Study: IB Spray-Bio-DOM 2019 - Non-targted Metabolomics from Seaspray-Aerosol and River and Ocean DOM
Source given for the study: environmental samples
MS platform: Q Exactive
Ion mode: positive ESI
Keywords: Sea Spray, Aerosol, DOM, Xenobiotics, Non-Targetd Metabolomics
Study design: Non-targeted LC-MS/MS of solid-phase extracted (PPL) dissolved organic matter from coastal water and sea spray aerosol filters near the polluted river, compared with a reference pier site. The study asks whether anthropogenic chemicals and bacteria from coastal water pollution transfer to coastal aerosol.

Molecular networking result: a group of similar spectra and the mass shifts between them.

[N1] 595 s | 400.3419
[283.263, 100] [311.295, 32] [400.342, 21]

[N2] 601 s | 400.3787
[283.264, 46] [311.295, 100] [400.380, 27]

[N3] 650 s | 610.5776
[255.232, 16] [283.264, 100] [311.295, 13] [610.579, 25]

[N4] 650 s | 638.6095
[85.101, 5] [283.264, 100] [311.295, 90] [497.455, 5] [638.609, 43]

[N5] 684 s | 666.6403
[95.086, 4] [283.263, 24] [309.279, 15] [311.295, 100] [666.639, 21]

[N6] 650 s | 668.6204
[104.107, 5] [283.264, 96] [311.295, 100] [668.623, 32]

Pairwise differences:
N6 vs N4: delta m/z 30.011, +CH2O
N6 vs N2: delta m/z 268.242, +C17H32O2
N6 vs N1: delta m/z 268.278, +C18H36O
N6 vs N5: delta m/z 1.980, +O -CH2
N4 vs N3: delta m/z 28.032, +C2H4

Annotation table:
N6: Best ion formula, uncertain: C41H82NO5+.
N4: Ion formula C40H80NO4+; adduct and structure open.
N2: Ion formula C24H50NO3+; adduct and structure open.
N1: Best ion formula, uncertain: C23H46NO4+.
N5: Best ion formula, uncertain: C42H84NO4+.
N3: Main product ions: 311.295 C20H39O2+, 283.264 C18H35O2+, 255.232 C16H31O2+. Ion formula C38H76NO4+; adduct and structure open.
